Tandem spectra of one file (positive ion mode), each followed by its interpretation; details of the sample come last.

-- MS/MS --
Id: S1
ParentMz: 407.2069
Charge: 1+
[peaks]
(171.1173 419) C13H15+
(199.1119 423) C14H15O+
(213.1276 455) C15H17O+ (C7H14O6 lost)
(227.1079 631) C15H15O2+ (C7H16O5 lost)
(227.1434 462) C16H19O+ (C6H12O6 lost)
(241.1230 539) C16H17O2+ (C6H14O5 lost)
(255.1021 555)
(255.1385 749) C17H19O2+ (C5H12O5 lost)
(269.1180 560)
(269.1543 774) C18H21O2+ (C4H10O5 lost)
(273.1492 442) C17H21O3+ (C5H10O4 lost)
(283.1334 638)
(283.1697 426) C19H23O2+ (C3H8O5 lost)
(287.1281 770) C17H19O4+ (C5H12O3 lost)
(287.1644 681) C18H23O3+ (C4H8O4 lost)
(297.1491 918) C19H21O3+ (C3H10O4 lost)
(301.1436 553) C18H21O4+ (C4H10O3 lost)
(311.1643 434) C20H23O3+ (C2H8O4 lost)
(315.1227 702)
(315.1597 999) C19H23O4+ (C3H8O3 lost)
(329.1754 866) C20H25O4+ (C2H6O3 lost)
(333.1700 431) C19H25O5+ (C3H6O2 lost)
(343.1548 519) C20H23O5+ (C2H8O2 lost)
(347.1492 441) C19H23O6+ (C3H8O lost)
(347.1873 513)
(357.1703 590) C21H25O5+ (CH6O2 lost)
(375.1831 895)
(407.2091 994) C22H31O7+ (precursor)
Likely formula C22H30O7 ([M+H]+, ion C22H31O7+). Observed at 554 s.

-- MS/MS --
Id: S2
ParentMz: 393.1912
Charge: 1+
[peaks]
(157.1016 225) C12H13+
(171.1171 221) C13H15+
(199.1118 289) C14H15O+ (C7H14O6 lost)
(213.0918 215) C14H13O2+ (C7H16O5 lost)
(213.1275 345) C15H17O+ (C6H12O6 lost)
(227.1074 287) C15H15O2+ (C6H14O5 lost)
(227.1434 207) C16H19O+ (C5H10O6 lost)
(229.1226 229) C15H17O2+ (C6H12O5 lost)
(231.1384 218) C15H19O2+ (C6H10O5 lost)
(237.1280 222)
(241.1231 397) C16H17O2+ (C5H12O5 lost)
(255.1384 473) C17H19O2+ (C4H10O5 lost)
(259.1339 310) C16H19O3+ (C5H10O4 lost)
(269.1175 239)
(273.1133 244) C16H17O4+ (C5H12O3 lost)
(273.1490 504) C17H21O3+ (C4H8O4 lost)
(283.1333 454) C18H19O3+ (C3H10O4 lost)
(287.1285 252) C17H19O4+ (C4H10O3 lost)
(287.1645 258) C18H23O3+ (C3H6O4 lost)
(301.1074 207)
(301.1440 614) C18H21O4+ (C3H8O3 lost)
(315.1594 462) C19H23O4+ (C2H6O3 lost)
(319.1545 261) C18H23O5+ (C3H6O2 lost)
(329.1385 270) C19H21O5+ (C2H8O2 lost)
(333.1704 493) C19H25O5+ (C2H4O2 lost)
(343.1544 414) C20H23O5+ (CH6O2 lost)
(361.1650 580) C20H25O6+ (CH4O lost)
(393.1897 999) C21H29O7+ (precursor)
The ion is C21H29O7+. Observed at 555 s.

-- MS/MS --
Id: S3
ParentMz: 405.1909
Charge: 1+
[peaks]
(197.0967 103) C14H13O+
(197.1325 87) C15H17+
(211.1123 133) C15H15O+ (C7H14O6 lost)
(225.1277 178) C16H17O+ (C6H12O6 lost)
(229.1223 104) C15H17O2+ (C7H12O5 lost)
(239.1084 110)
(239.1445 101)
(243.1390 97) C16H19O2+ (C6H10O5 lost)
(253.1230 186) C17H17O2+ (C5H12O5 lost)
(257.1541 109) C17H21O2+ (C5H8O5 lost)
(267.1385 250) C18H19O2+ (C4H10O5 lost)
(271.1335 177) C17H19O3+ (C5H10O4 lost)
(281.1176 130)
(281.1536 113) C19H21O2+ (C3H8O5 lost)
(285.1135 90) C17H17O4+ (C5H12O3 lost)
(285.1490 246) C18H21O3+ (C4H8O4 lost)
(295.1334 195) C19H19O3+ (C3H10O4 lost)
(299.1284 102) C18H19O4+ (C4H10O3 lost)
(299.1645 161) C19H23O3+ (C3H6O4 lost)
(309.1491 94) C20H21O3+ (C2H8O4 lost)
(313.1439 262) C19H21O4+ (C3H8O3 lost)
(327.1599 202) C20H23O4+ (C2H6O3 lost)
(331.1541 100) C19H23O5+ (C3H6O2 lost)
(345.1701 209) C20H25O5+ (C2H4O2 lost)
(355.1549 110) C21H23O5+ (CH6O2 lost)
(355.1913 101)
(373.1651 237) C21H25O6+ (CH4O lost)
(405.1898 999) C22H29O7+ (precursor)
The ion is C22H29O7+. Observed at 555 s.

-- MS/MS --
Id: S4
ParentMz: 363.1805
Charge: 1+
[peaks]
(145.1014 248) C11H13+
(173.0964 245) C12H13O+ (C8H14O5 lost)
(183.1169 268) C14H15+ (C6H12O6 lost)
(187.1122 250) C13H15O+ (C7H12O5 lost)
(197.1333 405) C15H17+ (C5H10O6 lost)
(201.0919 245) C13H13O2+ (C7H14O4 lost)
(201.1280 268) C14H17O+ (C6H10O5 lost)
(211.1127 353) C15H15O+ (C5H12O5 lost)
(215.1073 299) C14H15O2+ (C6H12O4 lost)
(225.1278 591) C16H17O+ (C4H10O5 lost)
(229.1228 541) C15H17O2+ (C5H10O4 lost)
(239.1437 270) C17H19O+ (C3H8O5 lost)
(243.1023 296) C15H15O3+ (C5H12O3 lost)
(243.1384 712) C16H19O2+ (C4H8O4 lost)
(253.1228 394) C17H17O2+ (C3H10O4 lost)
(257.1178 296) C16H17O3+ (C4H10O3 lost)
(257.1541 521) C17H21O2+ (C3H6O4 lost)
(271.0974 263)
(271.1335 742) C17H19O3+ (C3H8O3 lost)
(285.1492 645) C18H21O3+ (C2H6O3 lost)
(289.1441 325) C17H21O4+ (C3H6O2 lost)
(303.1234 279) C17H19O5+ (C3H8O lost)
(303.1596 681) C18H23O4+ (C2H4O2 lost)
(313.1440 474) C19H21O4+ (CH6O2 lost)
(317.1757 240) C19H25O4+ (CH2O2 lost)
(331.1548 623) C19H23O5+ (CH4O lost)
(345.1705 254) C20H25O5+ (H2O lost)
(363.1797 999) C20H27O6+ (precursor)
The ion is C20H27O6+. Observed at 556 s.

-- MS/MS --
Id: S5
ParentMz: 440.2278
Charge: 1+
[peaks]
(211.1121 263) C15H15O+
(225.1284 275) C16H17O+
(229.1227 206) C15H17O2+
(243.1382 349) C16H19O2+ (C6H15NO6 lost)
(253.1227 439)
(257.1176 254)
(257.1539 323) C17H21O2+ (C5H13NO6 lost)
(271.1334 468)
(281.1172 207)
(285.1490 565)
(289.1436 230) C17H21O4+ (C5H13NO4 lost)
(295.1329 202) C19H19O3+ (C3H15NO5 lost)
(299.1285 461)
(303.1594 406) C18H23O4+ (C4H11NO4 lost)
(313.1440 703) C19H21O4+ (C3H13NO4 lost)
(317.1386 268)
(317.1754 297) C19H25O4+ (C3H9NO4 lost)
(331.1544 719) C19H23O5+ (C3H11NO3 lost)
(341.1389 278) C20H21O5+ (C2H13NO3 lost)
(345.1700 774) C20H25O5+ (C2H9NO3 lost)
(349.1653 321) C19H25O6+ (C3H9NO2 lost)
(359.1494 451) C20H23O6+ (C2H11NO2 lost)
(363.1808 494) C20H27O6+ (C2H7NO2 lost)
(373.1649 578) C21H25O6+ (CH9NO2 lost)
(377.1972 235) C21H29O6+ (CH5NO2 lost)
(391.1747 999) C21H27O7+ (CH7NO lost)
(405.1893 390)
(423.1989 350)
Likely formula C22H30O8 ([M+NH4]+, ion C22H34NO8+). Observed at 558 s.

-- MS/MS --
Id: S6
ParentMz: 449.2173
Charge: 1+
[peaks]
(173.0972 208) C12H13O+
(223.1136 182)
(237.1302 176)
(241.1237 205) C16H17O2+
(251.1451 191)
(255.1384 195) C17H19O2+ (C7H14O6 lost)
(269.1178 225) C17H17O3+ (C7H16O5 lost)
(279.1384 198)
(283.1337 200) C18H19O3+ (C6H14O5 lost)
(283.1653 209)
(293.1542 182)
(297.1490 292) C19H21O3+ (C5H12O5 lost)
(311.1280 231)
(311.1646 309) C20H23O3+ (C4H10O5 lost)
(325.1442 222)
(329.1758 195) C20H25O4+ (C4H8O4 lost)
(339.1594 439) C21H23O4+ (C3H10O4 lost)
(343.1550 183) C20H23O5+ (C4H10O3 lost)
(353.1772 170)
(357.1330 190)
(357.1705 356) C21H25O5+ (C3H8O3 lost)
(367.1558 174) C22H23O5+ (C2H10O3 lost)
(371.1865 283) C22H27O5+ (C2H6O3 lost)
(385.1657 172) C22H25O6+ (C2H8O2 lost)
(389.2014 191)
(399.1797 223) C23H27O6+ (CH6O2 lost)
(417.1940 388)
(449.2230 999) C24H33O8+ (precursor)
The ion is C24H33O8+. Observed at 559 s.

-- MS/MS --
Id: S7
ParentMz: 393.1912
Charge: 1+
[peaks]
(157.1014 238) C12H13+
(171.1171 253) C13H15+
(185.0967 222) C13H13O+
(185.1326 235) C14H17+
(199.1122 269) C14H15O+ (C7H14O6 lost)
(213.1273 342) C15H17O+ (C6H12O6 lost)
(223.1128 232)
(227.1075 318) C15H15O2+ (C6H14O5 lost)
(227.1432 289) C16H19O+ (C5H10O6 lost)
(237.1280 246)
(241.1228 473) C16H17O2+ (C5H12O5 lost)
(245.1173 240) C15H17O3+ (C6H12O4 lost)
(255.1383 461) C17H19O2+ (C4H10O5 lost)
(259.1334 271) C16H19O3+ (C5H10O4 lost)
(269.1175 261)
(269.1540 218) C18H21O2+ (C3H8O5 lost)
(273.1491 455) C17H21O3+ (C4H8O4 lost)
(283.1334 493) C18H19O3+ (C3H10O4 lost)
(287.1285 300) C17H19O4+ (C4H10O3 lost)
(287.1644 282) C18H23O3+ (C3H6O4 lost)
(301.1440 693) C18H21O4+ (C3H8O3 lost)
(315.1593 517) C19H23O4+ (C2H6O3 lost)
(319.1547 227) C18H23O5+ (C3H6O2 lost)
(329.1384 306) C19H21O5+ (C2H8O2 lost)
(333.1702 414) C19H25O5+ (C2H4O2 lost)
(343.1544 324) C20H23O5+ (CH6O2 lost)
(361.1663 446) C20H25O6+ (CH4O lost)
(393.1936 999) C21H29O7+ (precursor)
The ion is C21H29O7+. Observed at 560 s.

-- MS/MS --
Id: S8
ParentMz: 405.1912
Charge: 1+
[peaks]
(157.1013 110) C12H13+
(169.1008 109) C13H13+
(183.1168 145) C14H15+
(211.1123 154) C15H15O+ (C7H14O6 lost)
(225.1277 206) C16H17O+ (C6H12O6 lost)
(239.1069 160) C16H15O2+ (C6H14O5 lost)
(239.1437 148) C17H19O+ (C5H10O6 lost)
(243.1389 135) C16H19O2+ (C6H10O5 lost)
(253.1228 250) C17H17O2+ (C5H12O5 lost)
(257.1539 121) C17H21O2+ (C5H8O5 lost)
(267.1383 277) C18H19O2+ (C4H10O5 lost)
(271.1335 152) C17H19O3+ (C5H10O4 lost)
(281.1177 144)
(281.1516 137)
(285.1489 277) C18H21O3+ (C4H8O4 lost)
(295.1335 196) C19H19O3+ (C3H10O4 lost)
(299.1280 149) C18H19O4+ (C4H10O3 lost)
(299.1645 157) C19H23O3+ (C3H6O4 lost)
(313.1440 324) C19H21O4+ (C3H8O3 lost)
(313.1806 109) C20H25O3+ (C2H4O4 lost)
(327.1596 268) C20H23O4+ (C2H6O3 lost)
(327.1964 126) C21H27O3+ (CH2O4 lost)
(331.1545 168) C19H23O5+ (C3H6O2 lost)
(341.1398 133) C20H21O5+ (C2H8O2 lost)
(345.1704 258) C20H25O5+ (C2H4O2 lost)
(355.1544 193) C21H23O5+ (CH6O2 lost)
(373.1645 268) C21H25O6+ (CH4O lost)
(405.1897 999) C22H29O7+ (precursor)
The ion is C22H29O7+. Observed at 562 s.

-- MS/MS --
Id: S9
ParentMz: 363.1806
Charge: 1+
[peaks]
(157.1013 221) C12H13+
(173.0966 217) C12H13O+ (C8H14O5 lost)
(183.1170 356) C14H15+ (C6H12O6 lost)
(185.1329 220) C14H17+ (C6H10O6 lost)
(197.1331 363) C15H17+ (C5H10O6 lost)
(211.1125 331) C15H15O+ (C5H12O5 lost)
(215.1079 260) C14H15O2+ (C6H12O4 lost)
(225.1282 504) C16H17O+ (C4H10O5 lost)
(229.1228 377) C15H17O2+ (C5H10O4 lost)
(239.1428 213) C17H19O+ (C3H8O5 lost)
(243.1023 284) C15H15O3+ (C5H12O3 lost)
(243.1385 609) C16H19O2+ (C4H8O4 lost)
(253.1229 342) C17H17O2+ (C3H10O4 lost)
(257.1171 240) C16H17O3+ (C4H10O3 lost)
(257.1542 438) C17H21O2+ (C3H6O4 lost)
(271.0973 215)
(271.1335 632) C17H19O3+ (C3H8O3 lost)
(271.1694 208) C18H23O2+ (C2H4O4 lost)
(285.1492 664) C18H21O3+ (C2H6O3 lost)
(285.1848 221) C19H25O2+ (CH2O4 lost)
(289.1441 275) C17H21O4+ (C3H6O2 lost)
(303.1233 275) C17H19O5+ (C3H8O lost)
(303.1597 568) C18H23O4+ (C2H4O2 lost)
(313.1442 344) C19H21O4+ (CH6O2 lost)
(317.1752 221) C19H25O4+ (CH2O2 lost)
(331.1545 592) C19H23O5+ (CH4O lost)
(331.1907 233)
(363.1793 999) C20H27O6+ (precursor)
The ion is C20H27O6+. Observed at 564 s.

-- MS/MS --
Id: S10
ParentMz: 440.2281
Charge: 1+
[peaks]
(211.1129 186) C15H15O+
(225.1287 279) C16H17O+
(229.1223 256) C15H17O2+
(243.1379 321) C16H19O2+ (C6H15NO6 lost)
(253.1228 377)
(257.1165 237)
(257.1545 250) C17H21O2+ (C5H13NO6 lost)
(271.1335 438)
(281.1179 233)
(285.1489 572)
(289.1444 214) C17H21O4+ (C5H13NO4 lost)
(299.1281 428)
(303.1595 390) C18H23O4+ (C4H11NO4 lost)
(313.1437 653) C19H21O4+ (C3H13NO4 lost)
(317.1752 305) C19H25O4+ (C3H9NO4 lost)
(327.1601 245) C20H23O4+ (C2H11NO4 lost)
(331.1546 840) C19H23O5+ (C3H11NO3 lost)
(341.1388 288) C20H21O5+ (C2H13NO3 lost)
(345.1700 615) C20H25O5+ (C2H9NO3 lost)
(349.1648 286) C19H25O6+ (C3H9NO2 lost)
(359.1490 570) C20H23O6+ (C2H11NO2 lost)
(363.1809 573) C20H27O6+ (C2H7NO2 lost)
(373.1638 524) C21H25O6+ (CH9NO2 lost)
(391.1757 999) C21H27O7+ (CH7NO lost)
(399.1788 187)
(405.1890 330)
(409.1869 188) C21H29O8+ (CH5N lost)
(423.2016 380) C22H31O8+ (NH3 lost)
Likely formula C22H30O8 ([M+NH4]+, ion C22H34NO8+). Observed at 565 s.

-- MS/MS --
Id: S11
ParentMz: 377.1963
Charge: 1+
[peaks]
(157.1014 313) C12H13+
(171.1171 361) C13H15+
(197.1328 402) C15H17+ (C6H12O6 lost)
(211.1126 380) C15H15O+ (C6H14O5 lost)
(211.1479 396) C16H19+ (C5H10O6 lost)
(215.1075 347) C14H15O2+ (C7H14O4 lost)
(225.0928 363)
(225.1278 507) C16H17O+ (C5H12O5 lost)
(229.1224 388) C15H17O2+ (C6H12O4 lost)
(239.1077 324)
(239.1438 505) C17H19O+ (C4H10O5 lost)
(243.1387 535) C16H19O2+ (C5H10O4 lost)
(257.1177 475) C16H17O3+ (C5H12O3 lost)
(257.1540 701) C17H21O2+ (C4H8O4 lost)
(267.1384 506) C18H19O2+ (C3H10O4 lost)
(271.1336 429) C17H19O3+ (C4H10O3 lost)
(271.1698 489) C18H23O2+ (C3H6O4 lost)
(285.1128 448)
(285.1489 874) C18H21O3+ (C3H8O3 lost)
(299.1645 909) C19H23O3+ (C2H6O3 lost)
(303.1594 363) C18H23O4+ (C3H6O2 lost)
(313.1440 391) C19H21O4+ (C2H8O2 lost)
(317.1389 447) C18H21O5+ (C3H8O lost)
(317.1753 741) C19H25O4+ (C2H4O2 lost)
(327.1599 641) C20H23O4+ (CH6O2 lost)
(345.1704 847) C20H25O5+ (CH4O lost)
(359.1859 506) C21H27O5+ (H2O lost)
(377.1958 999) C21H29O6+ (precursor)
The ion is C21H29O6+. Observed at 565 s.

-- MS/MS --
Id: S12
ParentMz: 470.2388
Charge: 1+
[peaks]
(227.1083 366)
(229.1229 280) C15H17O2+
(241.1243 359)
(243.1380 275) C16H19O2+
(255.1391 386) C17H19O2+
(259.1338 326) C16H19O3+
(269.1180 487)
(273.1494 435) C17H21O3+ (C6H15NO6 lost)
(283.1334 610)
(287.1284 407)
(301.1442 799)
(311.1282 551)
(315.1597 581)
(325.1440 317) C20H21O4+ (C3H15NO5 lost)
(329.1391 742)
(333.1701 414) C19H25O5+ (C4H11NO4 lost)
(343.1543 849) C20H23O5+ (C3H13NO4 lost)
(347.1493 367)
(357.1340 303) C20H21O6+ (C3H15NO3 lost)
(361.1654 913) C20H25O6+ (C3H11NO3 lost)
(371.1472 413)
(375.1806 544) C21H27O6+ (C2H9NO3 lost)
(379.1756 339) C20H27O7+ (C3H9NO2 lost)
(389.1590 869) C21H25O7+ (C2H11NO2 lost)
(393.1931 623)
(403.1725 672)
(421.1870 999) C22H29O8+ (CH7NO lost)
(453.2126 365) C23H33O9+ (NH3 lost)
The ion is C23H36NO9+. Observed at 566 s.

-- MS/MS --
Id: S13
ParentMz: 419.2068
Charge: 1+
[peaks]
(119.0859 134) C9H11+
(173.0968 161) C12H13O+
(211.1116 158) C15H15O+
(225.1279 182) C16H17O+ (C7H14O6 lost)
(239.1072 184) C16H15O2+ (C7H16O5 lost)
(239.1441 141) C17H19O+ (C6H12O6 lost)
(253.1232 202) C17H17O2+ (C6H14O5 lost)
(253.1600 132) C18H21O+ (C5H10O6 lost)
(267.1043 142)
(267.1384 202) C18H19O2+ (C5H12O5 lost)
(271.1331 131) C17H19O3+ (C6H12O4 lost)
(281.1181 134)
(281.1541 286) C19H21O2+ (C4H10O5 lost)
(285.1485 164) C18H21O3+ (C5H10O4 lost)
(295.1342 142)
(299.1284 174) C18H19O4+ (C5H12O3 lost)
(299.1645 240) C19H23O3+ (C4H8O4 lost)
(309.1487 205) C20H21O3+ (C3H10O4 lost)
(313.1440 189) C19H21O4+ (C4H10O3 lost)
(327.1231 169)
(327.1596 298) C20H23O4+ (C3H8O3 lost)
(341.1754 260) C21H25O4+ (C2H6O3 lost)
(345.1708 169) C20H25O5+ (C3H6O2 lost)
(359.1480 152)
(359.1866 278) C21H27O5+ (C2H4O2 lost)
(369.1702 182) C22H25O5+ (CH6O2 lost)
(387.1833 290)
(419.2068 999) C23H31O7+ (precursor)
The ion is C23H31O7+. Observed at 566 s.

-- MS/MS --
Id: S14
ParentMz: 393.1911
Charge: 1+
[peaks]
(171.1170 318) C13H15+
(185.0970 204) C13H13O+
(185.1327 219) C14H17+
(199.1122 257) C14H15O+ (C7H14O6 lost)
(213.1275 274) C15H17O+ (C6H12O6 lost)
(227.1076 276) C15H15O2+ (C6H14O5 lost)
(227.1433 301) C16H19O+ (C5H10O6 lost)
(229.1223 198) C15H17O2+ (C6H12O5 lost)
(231.1374 238) C15H19O2+ (C6H10O5 lost)
(241.1228 479) C16H17O2+ (C5H12O5 lost)
(245.1538 227) C16H21O2+ (C5H8O5 lost)
(255.1385 529) C17H19O2+ (C4H10O5 lost)
(259.1335 268) C16H19O3+ (C5H10O4 lost)
(269.1180 226)
(269.1542 266) C18H21O2+ (C3H8O5 lost)
(273.1488 356) C17H21O3+ (C4H8O4 lost)
(283.1336 454) C18H19O3+ (C3H10O4 lost)
(287.1288 197) C17H19O4+ (C4H10O3 lost)
(287.1647 251) C18H23O3+ (C3H6O4 lost)
(297.1492 261) C19H21O3+ (C2H8O4 lost)
(301.1441 652) C18H21O4+ (C3H8O3 lost)
(315.1593 509) C19H23O4+ (C2H6O3 lost)
(319.1547 220) C18H23O5+ (C3H6O2 lost)
(329.1390 241) C19H21O5+ (C2H8O2 lost)
(333.1698 432) C19H25O5+ (C2H4O2 lost)
(343.1539 348) C20H23O5+ (CH6O2 lost)
(361.1650 429) C20H25O6+ (CH4O lost)
(393.1933 999) C21H29O7+ (precursor)
The ion is C21H29O7+. Observed at 567 s.

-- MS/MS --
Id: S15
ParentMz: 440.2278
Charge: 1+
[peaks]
(211.1123 237) C15H15O+
(225.1277 324) C16H17O+
(229.1223 208) C15H17O2+
(243.1382 359) C16H19O2+ (C6H15NO6 lost)
(253.1228 288)
(257.1190 210)
(257.1533 313) C17H21O2+ (C5H13NO6 lost)
(271.1333 561)
(281.1172 260)
(285.1491 534)
(289.1441 197) C17H21O4+ (C5H13NO4 lost)
(299.1281 373)
(303.1597 412) C18H23O4+ (C4H11NO4 lost)
(313.1439 549) C19H21O4+ (C3H13NO4 lost)
(317.1384 191)
(317.1755 273) C19H25O4+ (C3H9NO4 lost)
(331.1543 903) C19H23O5+ (C3H11NO3 lost)
(341.1385 254) C20H21O5+ (C2H13NO3 lost)
(345.1699 561) C20H25O5+ (C2H9NO3 lost)
(349.1650 225) C19H25O6+ (C3H9NO2 lost)
(359.1491 567) C20H23O6+ (C2H11NO2 lost)
(363.1812 577) C20H27O6+ (C2H7NO2 lost)
(373.1631 374)
(391.1747 999) C21H27O7+ (CH7NO lost)
(399.1788 204)
(405.1878 255)
(409.1865 190) C21H29O8+ (CH5N lost)
(423.2015 274) C22H31O8+ (NH3 lost)
Likely formula C22H30O8 ([M+NH4]+, ion C22H34NO8+). Observed at 570 s.

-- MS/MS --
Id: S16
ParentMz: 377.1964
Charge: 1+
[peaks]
(157.1012 348) C12H13+
(171.1168 337) C13H15+
(183.1166 418) C14H15+ (C7H14O6 lost)
(187.1122 318) C13H15O+ (C8H14O5 lost)
(197.0960 330) C14H13O+ (C7H16O5 lost)
(197.1326 552) C15H17+ (C6H12O6 lost)
(211.1120 457) C15H15O+ (C6H14O5 lost)
(211.1479 399) C16H19+ (C5H10O6 lost)
(225.1280 537) C16H17O+ (C5H12O5 lost)
(229.1225 388) C15H17O2+ (C6H12O4 lost)
(239.1432 626) C17H19O+ (C4H10O5 lost)
(243.1384 525) C16H19O2+ (C5H10O4 lost)
(257.1177 502) C16H17O3+ (C5H12O3 lost)
(257.1541 780) C17H21O2+ (C4H8O4 lost)
(267.1383 534) C18H19O2+ (C3H10O4 lost)
(271.1334 435) C17H19O3+ (C4H10O3 lost)
(271.1692 724) C18H23O2+ (C3H6O4 lost)
(285.1129 456)
(285.1488 999) C18H21O3+ (C3H8O3 lost)
(299.1644 884) C19H23O3+ (C2H6O3 lost)
(303.1595 341) C18H23O4+ (C3H6O2 lost)
(313.1433 423) C19H21O4+ (C2H8O2 lost)
(317.1386 395) C18H21O5+ (C3H8O lost)
(317.1750 706) C19H25O4+ (C2H4O2 lost)
(327.1596 601) C20H23O4+ (CH6O2 lost)
(345.1702 961) C20H25O5+ (CH4O lost)
(359.1851 464) C21H27O5+ (H2O lost)
(377.1959 959) C21H29O6+ (precursor)
The ion is C21H29O6+. Observed at 572 s.

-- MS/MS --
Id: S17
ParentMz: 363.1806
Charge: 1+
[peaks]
(159.1170 244) C12H15+
(171.1168 293) C13H15+ (C7H12O6 lost)
(173.0964 239) C12H13O+ (C8H14O5 lost)
(183.1167 316) C14H15+ (C6H12O6 lost)
(197.1327 457) C15H17+ (C5H10O6 lost)
(199.1483 271) C15H19+ (C5H8O6 lost)
(201.1276 240) C14H17O+ (C6H10O5 lost)
(211.1122 415) C15H15O+ (C5H12O5 lost)
(215.1074 281) C14H15O2+ (C6H12O4 lost)
(225.1279 605) C16H17O+ (C4H10O5 lost)
(229.1226 387) C15H17O2+ (C5H10O4 lost)
(243.1027 272) C15H15O3+ (C5H12O3 lost)
(243.1385 753) C16H19O2+ (C4H8O4 lost)
(253.1228 398) C17H17O2+ (C3H10O4 lost)
(257.1165 227)
(257.1542 528) C17H21O2+ (C3H6O4 lost)
(271.1333 832) C17H19O3+ (C3H8O3 lost)
(271.1693 225) C18H23O2+ (C2H4O4 lost)
(285.1490 767) C18H21O3+ (C2H6O3 lost)
(289.1438 372) C17H21O4+ (C3H6O2 lost)
(299.1281 330) C18H19O4+ (C2H8O2 lost)
(303.1240 228) C17H19O5+ (C3H8O lost)
(303.1595 680) C18H23O4+ (C2H4O2 lost)
(313.1438 421) C19H21O4+ (CH6O2 lost)
(313.1802 228)
(331.1545 803) C19H23O5+ (CH4O lost)
(345.1703 298) C20H25O5+ (H2O lost)
(363.1795 999) C20H27O6+ (precursor)
The ion is C20H27O6+. Observed at 572 s.

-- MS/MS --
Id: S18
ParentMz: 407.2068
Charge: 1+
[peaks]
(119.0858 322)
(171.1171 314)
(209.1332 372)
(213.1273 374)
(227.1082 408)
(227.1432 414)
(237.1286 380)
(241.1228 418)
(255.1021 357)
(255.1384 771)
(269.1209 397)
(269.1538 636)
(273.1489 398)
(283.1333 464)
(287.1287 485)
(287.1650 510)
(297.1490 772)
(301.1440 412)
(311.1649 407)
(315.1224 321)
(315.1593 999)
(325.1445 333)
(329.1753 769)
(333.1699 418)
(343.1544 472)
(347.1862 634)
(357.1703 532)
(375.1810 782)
Unknown. Observed at 574 s.

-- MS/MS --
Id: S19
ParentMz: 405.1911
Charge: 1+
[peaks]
(157.1012 104) C12H13+
(183.1171 101) C14H15+
(211.1123 125) C15H15O+ (C7H14O6 lost)
(225.1280 164) C16H17O+ (C6H12O6 lost)
(229.1222 101) C15H17O2+ (C7H12O5 lost)
(239.1077 147) C16H15O2+ (C6H14O5 lost)
(239.1433 130) C17H19O+ (C5H10O6 lost)
(243.1395 107)
(253.1233 192) C17H17O2+ (C5H12O5 lost)
(257.1548 117) C17H21O2+ (C5H8O5 lost)
(267.1389 223) C18H19O2+ (C4H10O5 lost)
(271.1335 166) C17H19O3+ (C5H10O4 lost)
(281.1154 97)
(285.1493 195) C18H21O3+ (C4H8O4 lost)
(295.1335 179) C19H19O3+ (C3H10O4 lost)
(299.1290 121) C18H19O4+ (C4H10O3 lost)
(299.1652 132) C19H23O3+ (C3H6O4 lost)
(313.1444 223) C19H21O4+ (C3H8O3 lost)
(313.1810 103) C20H25O3+ (C2H4O4 lost)
(327.1599 166) C20H23O4+ (C2H6O3 lost)
(327.1964 125) C21H27O3+ (CH2O4 lost)
(341.1394 120) C20H21O5+ (C2H8O2 lost)
(345.1708 236) C20H25O5+ (C2H4O2 lost)
(355.1561 103)
(355.1896 111)
(373.1637 203) C21H25O6+ (CH4O lost)
(373.2094 96)
(405.1897 999) C22H29O7+ (precursor)
Ion formula probably C22H29O7+. Observed at 575 s.

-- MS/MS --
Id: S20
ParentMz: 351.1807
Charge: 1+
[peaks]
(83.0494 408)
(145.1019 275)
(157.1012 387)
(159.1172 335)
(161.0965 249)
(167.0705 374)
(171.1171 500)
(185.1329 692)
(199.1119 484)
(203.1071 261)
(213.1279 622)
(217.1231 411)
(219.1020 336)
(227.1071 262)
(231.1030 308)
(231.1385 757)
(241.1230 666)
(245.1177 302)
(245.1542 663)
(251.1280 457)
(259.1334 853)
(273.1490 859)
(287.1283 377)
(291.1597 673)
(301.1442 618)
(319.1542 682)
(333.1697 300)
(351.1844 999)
Unassigned. Observed at 575 s.

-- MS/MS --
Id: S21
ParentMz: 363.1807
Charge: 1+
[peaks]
(107.0856 252) C8H11+
(157.1011 267) C12H13+
(171.1167 253) C13H15+ (C7H12O6 lost)
(183.1168 468) C14H15+ (C6H12O6 lost)
(187.1118 320) C13H15O+ (C7H12O5 lost)
(197.1324 432) C15H17+ (C5H10O6 lost)
(211.1123 397) C15H15O+ (C5H12O5 lost)
(215.1070 340) C14H15O2+ (C6H12O4 lost)
(215.1425 257) C15H19O+ (C5H8O5 lost)
(225.1279 730) C16H17O+ (C4H10O5 lost)
(229.1232 455) C15H17O2+ (C5H10O4 lost)
(243.1026 253) C15H15O3+ (C5H12O3 lost)
(243.1386 717) C16H19O2+ (C4H8O4 lost)
(253.1229 415) C17H17O2+ (C3H10O4 lost)
(257.1541 634) C17H21O2+ (C3H6O4 lost)
(271.1333 827) C17H19O3+ (C3H8O3 lost)
(271.1693 299) C18H23O2+ (C2H4O4 lost)
(285.1490 800) C18H21O3+ (C2H6O3 lost)
(285.1850 450) C19H25O2+ (CH2O4 lost)
(289.1435 299) C17H21O4+ (C3H6O2 lost)
(299.1284 345) C18H19O4+ (C2H8O2 lost)
(303.1593 742) C18H23O4+ (C2H4O2 lost)
(313.1438 345) C19H21O4+ (CH6O2 lost)
(313.1803 251)
(331.1539 741) C19H23O5+ (CH4O lost)
(331.1914 633)
(345.2068 318)
(363.1790 999) C20H27O6+ (precursor)
The ion is C20H27O6+. Observed at 578 s.

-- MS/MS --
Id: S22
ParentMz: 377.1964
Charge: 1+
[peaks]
(171.1168 314) C13H15+
(183.1169 246) C14H15+ (C7H14O6 lost)
(197.0961 291) C14H13O+ (C7H16O5 lost)
(197.1329 369) C15H17+ (C6H12O6 lost)
(211.1125 274) C15H15O+ (C6H14O5 lost)
(211.1481 348) C16H19+ (C5H10O6 lost)
(215.1069 276) C14H15O2+ (C7H14O4 lost)
(225.1280 546) C16H17O+ (C5H12O5 lost)
(229.1233 303) C15H17O2+ (C6H12O4 lost)
(239.1434 599) C17H19O+ (C4H10O5 lost)
(243.1385 459) C16H19O2+ (C5H10O4 lost)
(257.1178 423) C16H17O3+ (C5H12O3 lost)
(257.1537 616) C17H21O2+ (C4H8O4 lost)
(267.1384 438) C18H19O2+ (C3H10O4 lost)
(271.1335 381) C17H19O3+ (C4H10O3 lost)
(271.1694 385) C18H23O2+ (C3H6O4 lost)
(281.1542 288) C19H21O2+ (C2H8O4 lost)
(285.1129 318)
(285.1486 696) C18H21O3+ (C3H8O3 lost)
(299.1642 727) C19H23O3+ (C2H6O3 lost)
(303.1593 303) C18H23O4+ (C3H6O2 lost)
(313.1436 264) C19H21O4+ (C2H8O2 lost)
(317.1387 306) C18H21O5+ (C3H8O lost)
(317.1752 619) C19H25O4+ (C2H4O2 lost)
(327.1596 460) C20H23O4+ (CH6O2 lost)
(345.1703 757) C20H25O5+ (CH4O lost)
(359.1854 311) C21H27O5+ (H2O lost)
(377.1956 999) C21H29O6+ (precursor)
The ion is C21H29O6+. Observed at 578 s.

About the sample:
Source given for the study: environmental samples
Acquired on: Q Exactive
Study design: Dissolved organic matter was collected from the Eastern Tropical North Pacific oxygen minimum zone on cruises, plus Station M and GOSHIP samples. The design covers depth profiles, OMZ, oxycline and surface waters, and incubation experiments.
Sample: material: dissolved organic matter from seawater (PPL extract); setting: Station M; method: C18 reverse phase, Q Exactive, positive ESI; extract: solid phase extraction (PPL), methanol
Study: Lab ETNP 2017 and 2018
Tags: DOM, marine metabolomes
